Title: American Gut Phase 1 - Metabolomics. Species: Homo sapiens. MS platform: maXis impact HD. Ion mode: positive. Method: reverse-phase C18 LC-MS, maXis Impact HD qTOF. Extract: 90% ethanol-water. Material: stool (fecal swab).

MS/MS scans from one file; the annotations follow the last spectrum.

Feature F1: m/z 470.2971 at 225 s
215.129, 100 = C14H17NO+• | 89.060, 94 = C4H9O2+ | 133.086, 86 | 177.111, 56 | 470.295, 38 = precursor | 199.121, 34 | 102.067, 29 | 166.089, 27 | 435.251, 24 | 221.138, 23 = C10H21O5+ | 87.046, 22 | 124.083, 18 | 146.095, 15 | 453.277, 13 | 111.074, 12 | 436.253, 11 | 80.054, 11 | 188.105, 11
Feature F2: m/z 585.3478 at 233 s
215.128, 100 = C11H19O4+ | 567.340, 21 = C27H51O12+ | 133.086, 18 | 216.134, 17 | 89.060, 16 = C4H9O2+ | 259.154, 14 = C13H23O5+ | 585.346, 12 = precursor | 347.207, 11 = C17H31O7+ | 177.112, 10 | 303.183, 10 | 241.145, 6 | 568.343, 6 | 221.140, 6 | 435.262, 6 | 210.117, 5 | 569.339, 4 | 197.122, 4 | 166.088, 4
Feature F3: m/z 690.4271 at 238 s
215.128, 100 = C11H19O4+ | 690.427, 81 = precursor | 303.180, 16 = C15H27O6+ | 216.131, 15 | 133.087, 14 | 259.153, 13 = C13H23O5+ | 655.398, 12 | 177.114, 9 | 347.207, 8 = C17H31O7+ | 673.405, 7 | 89.060, 5 = C4H9O2+ | 241.140, 5 | 304.191, 4 = C18H26NO3+
Feature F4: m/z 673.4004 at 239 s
215.127, 100 = C11H19O4+ | 655.394, 32 | 259.153, 28 = C13H23O5+ | 673.394, 27 = precursor | 133.087, 25 | 303.181, 21 = C15H27O6+ | 87.042, 17 | 347.210, 15 | 89.060, 15 = C4H9O2+ | 216.133, 13 | 125.096, 9 = C8H13O+ | 309.128, 7 = C23H17O+ | 221.139, 7 = C10H21O5+ | 497.188, 7 | 656.393, 7 | 329.200, 7 | 435.256, 7 = C21H39O9+ | 117.071, 6 = C9H9+
Feature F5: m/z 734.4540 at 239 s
215.129, 100 = C14H17NO+• | 734.453, 70 = precursor | 717.436, 12 | 347.205, 11 = C17H31O7+ | 303.180, 10 = C15H27O6+ | 259.152, 10 = C13H23O5+ | 216.131, 10 | 89.060, 9 = C4H9O2+ | 133.083, 8 | 304.185, 6 | 241.147, 6 | 153.094, 5 | 177.113, 5 | 718.455, 5
Feature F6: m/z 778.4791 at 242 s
778.482, 100 = precursor | 215.129, 93 = C14H17NO+• | 259.154, 24 = C13H23O5+ | 89.060, 22 = C4H9O2+ | 303.179, 18 = C15H27O6+ | 347.209, 9 | 216.129, 8 | 87.044, 8 = C4H7O2+ | 743.446, 7 | 197.121, 7 | 177.111, 7 | 133.090, 6 | 761.458, 5 | 304.184, 4 | 285.172, 4 | 260.156, 4
Feature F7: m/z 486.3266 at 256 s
143.107, 100 = C8H15O2+ | 486.328, 37 = precursor | 469.302, 25 = C22H45O10+ | 470.305, 12 | 133.084, 10 | 144.108, 9 | 177.112, 6 | 275.186, 6 | 89.061, 6 | 187.132, 4 = C10H19O3+
Feature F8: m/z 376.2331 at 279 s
121.101, 100 = C9H13+ | 161.133, 50 = C12H17+ | 179.143, 47 = C12H19O+ | 299.183, 42 = C16H27O5+ | 301.167, 30 | 300.191, 25 | 237.149, 18 | 125.098, 17 | 105.069, 12 = C8H9+ | 93.068, 12 | 239.164, 12 = C14H23O3+ | 240.164, 12 | 107.085, 11 = C8H11+ | 376.236, 10 = precursor | 241.147, 10 = C16H19NO+• | 162.147, 10 | 267.117, 8 | 95.084, 7
Feature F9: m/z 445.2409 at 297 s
445.240, 100 = precursor | 319.138, 10 = C14H23O8+ | 387.235, 4 | 320.139, 2 | 171.139, 1 | 443.262, 1 | 147.118, 1 | 275.110, 1 = C10H20NaO7+ | 399.218, 1 | 269.711, 1 | 443.224, 1
Feature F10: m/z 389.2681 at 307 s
371.258, 100 = C24H35O3+ | 325.250, 29 = C23H33O+ | 353.247, 22 = C24H33O2+ | 372.261, 19 | 147.117, 16 = C11H15+ | 199.149, 15 = C15H19+ | 335.241, 10 | 145.102, 10 | 213.162, 9 = C16H21+ | 185.133, 9 = C14H17+ | 149.130, 6 | 326.259, 6 | 354.251, 6 | 307.245, 6 | 229.157, 6 = C16H21O+ | 161.141, 6 | 171.119, 6 | 373.266, 6
Feature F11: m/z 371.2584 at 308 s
371.257, 100 = precursor | 325.254, 84 = C23H33O+ | 147.117, 46 = C11H15+ | 353.245, 27 = C24H33O2+ | 326.254, 22 | 213.163, 15 = C16H21+ | 307.242, 15 = C23H31+ | 157.102, 14 = C12H13+ | 197.128, 14 | 335.235, 13 = C24H31O+ | 119.088, 13 | 211.150, 12 | 209.132, 11 = C16H17+ | 159.118, 10 | 145.104, 10 | 187.148, 9 = C14H19+ | 133.103, 7 | 243.140, 7
Feature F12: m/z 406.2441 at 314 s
149.133, 100 = C11H17+ | 329.196, 40 = C17H29O6+ | 93.070, 18 = C7H9+ | 209.152, 13 = C13H21O2+ | 107.088, 13 | 330.201, 11 | 150.136, 10 | 269.170, 10 | 349.197, 9 | 121.101, 8 = C9H13+ | 327.218, 7 = C18H31O5+ | 189.163, 7 = C14H21+ | 133.101, 7 | 122.105, 5 | 406.238, 5 = precursor | 169.122, 4 = C10H17O2+ | 178.997, 4 | 268.197, 4
Feature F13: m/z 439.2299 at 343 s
439.230, 100 = precursor | 379.211, 15 | 319.189, 8 | 177.164, 7 = C13H21+ | 437.253, 7 | 380.209, 4 | 199.167, 2 | 95.085, 2 = C7H11+ | 377.235, 2 | 121.103, 2 | 320.190, 2 | 437.211, 2 | 93.069, 1 = C7H9+ | 79.053, 1 | 135.116, 1 = C10H15+ | 149.098, 1 | 259.165, 1 = C15H24NaO2+ | 111.114, 1
Feature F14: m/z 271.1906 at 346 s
151.148, 100 = C11H19+ | 95.086, 59 = C7H11+ | 109.101, 50 = C8H13+ | 81.070, 22 = C6H9+ | 211.168, 14 = C13H23O2+ | 271.192, 13 = precursor | 129.073, 10 | 82.073, 10 | 95.046, 10 | 226.250, 9 | 121.102, 9 = C9H13+ | 87.079, 9 | 96.092, 8 | 121.064, 7 = C8H9O+ | 114.054, 7 | 152.147, 5 | 253.210, 5 | 149.053, 5
Feature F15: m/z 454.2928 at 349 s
313.275, 100 = C19H37O3+ | 454.294, 78 = precursor | 436.283, 39 = C21H43NO6P+ | 314.281, 35 | 282.277, 18 = C18H36NO+ | 452.229, 15 | 199.172, 13 | 275.197, 13 | 339.139, 13 | 121.100, 9 | 395.251, 8 | 371.171, 8 | 335.215, 7 | 339.176, 7 | 391.210, 7 | 151.103, 6 | 392.218, 6 = C18H35NO6P+ | 165.092, 6 = C10H13O2+
Feature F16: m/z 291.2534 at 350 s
151.096, 100 = C6H15O4+ | 89.059, 28 | 145.021, 11 | 133.085, 10 | 147.118, 9 | 85.103, 8 | 81.037, 7 | 152.102, 7 | 134.088, 6 | 107.052, 6 | 284.872, 6 | 203.184, 6 | 216.117, 6 | 107.071, 6 = C4H11O3+ | 215.142, 5 | 87.042, 5 | 95.051, 4 | 109.057, 4
Feature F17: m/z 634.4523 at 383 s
634.454, 100 = precursor | 89.060, 31 = C4H9O2+ | 291.230, 24 = C19H31O2+ | 617.425, 24 = C33H61O10+ | 133.086, 21 | 247.207, 17 | 631.442, 14 | 618.427, 13 | 177.114, 11 | 631.366, 9 | 257.226, 9 = C19H29+ | 632.445, 8 | 553.298, 8 | 517.315, 8 | 165.092, 8 = C10H13O2+ | 577.342, 7 | 631.403, 7 | 149.095, 7 = C10H13O+
Feature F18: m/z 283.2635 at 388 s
265.253, 100 = C18H33O+ | 247.242, 80 = C18H31+ | 135.118, 35 | 153.128, 34 = C10H17O+ | 139.112, 33 = C9H15O+ | 97.102, 33 | 149.133, 31 = C11H17+ | 95.085, 28 = C7H11+ | 125.096, 27 = C8H13O+ | 181.159, 26 = C12H21O+ | 85.102, 26 | 83.086, 25 | 177.164, 25 | 121.102, 25 = C9H13+ | 163.149, 24 | 81.070, 23 | 111.081, 22 = C7H11O+ | 167.143, 21 = C11H19O+
Feature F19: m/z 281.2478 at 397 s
141.128, 100 = C9H17O+ | 253.253, 57 = C17H33O+ | 83.087, 36 | 81.070, 34 = C6H9+ | 95.086, 30 = C7H11+ | 97.102, 29 = C7H13+ | 123.116, 27 = C9H15+ | 263.238, 26 | 111.116, 21 = C8H15+ | 149.134, 21 | 109.100, 20 | 147.116, 20 = C11H15+ | 245.226, 19 = C18H29+ | 79.054, 14 = C6H7+ | 107.085, 13 = C8H11+ | 84.087, 11 | 85.063, 10 | 97.064, 10 = C6H9O+
Feature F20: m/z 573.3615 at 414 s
573.361, 100 = precursor | 515.357, 6 | 363.162, 4 | 255.234, 3 | 319.132, 2 | 516.352, 1 | 89.060, 1 = C4H9O2+ | 305.157, 1 | 256.236, 1 | 345.154, 1 | 364.164, 1 | 557.409, 1

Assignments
F1 (470.2971): The ion is C21H44NO10+. Confidence 0.95.
F2 (585.3478): Likely formula C27H52O13 ([M+H]+, ion C27H53O13+).
Possible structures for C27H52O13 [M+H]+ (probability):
  O=C(O)CCCCCCCC(=O)OCCOCCOCCOCCOCCOCCOCCOCCOCCO (in silico): 0.17
  O=C(CCCCCCCC(=O)OCCOCCOCCOCCOCCO)OCCOCCOCCOCCO (in silico): 0.04
  none of these: 0.79
F3 (690.4271): Likely formula C31H60O15 ([M+NH4]+, ion C31H64NO15+). Confidence 0.92.
Possible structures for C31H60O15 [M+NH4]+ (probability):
  O=C(O)CCCCCCCC(=O)OCCOCCOCCOCCOCCOCCOCCOCCOCCOCCOCCO (in silico): 0.19
  none of these: 0.81
F4 (673.4004): Likely formula C31H60O15 ([M+H]+, ion C31H61O15+). Confidence 0.94.
Possible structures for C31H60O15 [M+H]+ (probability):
  O=C(O)CCCCCCCC(=O)OCCOCCOCCOCCOCCOCCOCCOCCOCCOCCOCCO (in silico): 0.22
  none of these: 0.78
F5 (734.4540): The ion is C33H68NO16+.
F6 (778.4791): The ion is C35H72NO17+. Confidence 0.99.
F7 (486.3266): Likely formula C22H44O10 ([M+NH4]+, ion C22H48NO10+).
Possible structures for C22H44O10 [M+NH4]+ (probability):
  CCCCCC(=O)OCCOCCOCCOCCOCCOCCOCCOCCO: 0.45
  none of these: 0.55
F8 (376.2331): Likely formula C18H30O7 ([M+NH4]+, ion C18H34NO7+). Confidence 0.94.
F9 (445.2409): Likely formula C20H38O9 ([M+Na]+, ion C20H38NaO9+).
Possible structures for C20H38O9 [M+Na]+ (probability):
  CCCCCCCC(=O)OCCOCCOCCOCCOCCOCC(=O)O: 0.36
  CCCCC(CC)C(=O)OCCOCCOCCOCCOCCOCC(=O)O: 0.24
  none of these: 0.40
F10 (389.2681): The ion is C24H37O4+. Possibly formed in the source. Confidence 1.00.
F11 (371.2584): The ion is C24H35O3+. Confidence 1.00.
Possible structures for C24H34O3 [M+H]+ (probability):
  CC(CCC(=O)O)C1CCC2C3C=CC4C=CCCC4(C)C3CC(=O)C12C (in silico): 0.10
  3-Oxo-5beta-chola-8(14),11-dien-24-oic Acid, CC(CCC(=O)O)C1CCC2=C3CCC4CC(=O)CCC4(C)C3C=CC21C: 0.04
  none of these: 0.86
F12 (406.2441): Likely formula C19H32O8 ([M+NH4]+, ion C19H36NO8+). Class: Carboxylic acids and derivatives.
F13 (439.2299): Likely formula C21H36O8 ([M+Na]+, ion C21H36NaO8+). Class: Carboxylic acids and derivatives.
F14 (271.1906): Likely formula C15H26O4 ([M+H]+, ion C15H27O4+). Confidence 0.90.
Possible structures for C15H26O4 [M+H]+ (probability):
  [(Z)-2-acetyloxyundec-5-enyl] acetate, CCCCCC=CCCC(COC(C)=O)OC(C)=O: 0.08
  CC(=O)OCCC1C(C)(C)CCCC1(C)OC(C)=O: 0.04
  CCCCCC=CCC(CCOC(C)=O)OC(C)=O (in silico): 0.03
  none of these: 0.85
F15 (454.2928): Lipid: LPE 16:0 (C21H44NO7P, [M+H]+).
F16 (291.2534): Likely formula C16H34O4 ([M+H]+, ion C16H35O4+). Confidence 0.94.
Possible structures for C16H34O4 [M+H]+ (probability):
  2-[2-(2-decoxyethoxy)ethoxy]ethanol, CCCCCCCCCCOCCOCCOCCO: 0.30
  none of these: 0.70
F17 (634.4523): The ion is C33H64NO10+.
F18 (283.2635): FA 18:1, C18H34O2, [M+H]+ (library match).
F19 (281.2478): The ion is C18H33O2+.
F20 (573.3615): Likely formula C28H54O10 ([M+Na]+, ion C28H54NaO10+). Confidence 0.94.
Possible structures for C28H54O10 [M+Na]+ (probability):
  CCCCCCCCCCCCCC(=O)OCCOCCOCCOCCOCCOCCOCC(=O)O (in silico): 0.22
  none of these: 0.78
